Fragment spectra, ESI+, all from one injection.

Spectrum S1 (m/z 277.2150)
55.019: 20
55.055: 34 [C4H7+]
57.032: 9
57.071: 23 [C4H9+]
59.047: 7
67.055: 54 [C5H7+]
69.032: 5
69.070: 100 [C5H9+]
77.039: 30 [C6H5+]
79.055: 53 [C6H7+]
81.069: 31 [C6H9+]
83.048: 19
83.087: 13 [C6H11+]
93.069: 34 [C7H9+]
95.086: 30 [C7H11+]
101.055: 8
105.071: 35
107.086: 68 [C8H11+]
119.086: 32 [C9H11+]
121.100: 17
125.099: 6
131.086: 17 [C10H11+]
137.132: 21 [C10H17+]
147.080: 11 [C10H11O+]
157.101: 6
Call: The ion is C18H29O2+. Observed at 15.2 min.

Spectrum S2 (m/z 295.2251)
55.017: 9
55.054: 30 [C4H7+]
57.070: 15 [C4H9+]
69.069: 19
71.045: 5
77.038: 24 [C6H5+]
81.071: 51 [C6H9+]
83.085: 5 [C6H11+]
91.053: 10
93.069: 14 [C7H9+]
95.050: 4
95.085: 68 [C7H11+]
97.066: 16 [C6H9O+]
97.100: 8
99.079: 26
105.068: 16
107.085: 29 [C8H11+]
109.100: 10
119.081: 4
121.102: 100
123.080: 28 [C8H11O+]
129.070: 13 [C10H9+]
133.067: 8
135.118: 36
137.058: 11
137.131: 16
145.101: 10 [C11H13+]
Call: The ion is C18H31O3+. Observed at 15.2 min.
Ranked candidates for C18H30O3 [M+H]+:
0.15 juvenile hormone I, CCC(=CCCC(C)=CC(=O)OC)CCC1OC1(C)CC
0.85 none of these

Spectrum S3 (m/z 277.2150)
51.021: 16
53.037: 8
55.054: 86 [C4H7+]
59.046: 6
65.039: 20 [C5H5+]
69.034: 38 [C4H5O+]
69.070: 100 [C5H9+]
79.053: 16
91.053: 19 [C7H7+]
94.072: 15
95.048: 11
95.086: 63 [C7H11+]
97.100: 33
99.044: 15 [C5H7O2+]
105.069: 19 [C8H9+]
105.087: 4
107.086: 38 [C8H11+]
109.100: 18
119.084: 12
121.102: 4
123.079: 17
134.051: 5
137.131: 11
161.095: 16
165.068: 20
173.130: 12
219.170: 14
Call: The ion is C18H29O2+. Observed at 15.2 min.

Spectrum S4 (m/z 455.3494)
69.070: 56 [C5H9+]
71.084: 21
81.070: 52 [C6H9+]
83.086: 23 [C6H11+]
93.070: 21 [C7H9+]
95.085: 100 [C7H11+]
107.087: 16
121.101: 25
123.114: 20
135.117: 71 [C10H15+]
137.094: 21
137.134: 43
145.098: 43
147.116: 17
149.129: 37
151.112: 32 [C10H15O+]
175.145: 31
177.090: 20
177.165: 24
185.133: 33 [C14H17+]
187.150: 16
191.177: 25
223.145: 29
245.226: 84 [C18H29+]
269.224: 25
303.226: 18
325.289: 41 [C24H37+]
455.349: 16 [C30H47O3+ precursor]
Call: The ion is C30H47O3+. Observed at 15.2 min.

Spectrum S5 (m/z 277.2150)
55.054: 46 [C4H7+]
57.069: 20
67.054: 43 [C5H7+]
69.070: 100 [C5H9+]
71.051: 39
79.054: 51 [C6H7+]
81.070: 77 [C6H9+]
85.065: 22 [C5H9O+]
91.054: 21 [C7H7+]
93.067: 21
95.085: 36
98.104: 4
105.070: 21 [C8H9+]
107.085: 38 [C8H11+]
109.065: 28 [C7H9O+]
117.068: 9
119.082: 17
121.101: 85
123.081: 38 [C8H11O+]
129.070: 19 [C10H9+]
135.080: 21 [C9H11O+]
149.133: 11 [C11H17+]
157.089: 13
161.094: 17
175.135: 10
193.153: 12
219.835: 5
Call: The ion is C18H29O2+. Observed at 15.2 min.

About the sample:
Source: Sandwithia guyanensis
Mass spectrometer: 6520 Quadrupole Time-of-Flight LC/MS
Preparation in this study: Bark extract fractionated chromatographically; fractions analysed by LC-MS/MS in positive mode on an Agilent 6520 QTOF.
Material: bark
Fraction: F5
Project: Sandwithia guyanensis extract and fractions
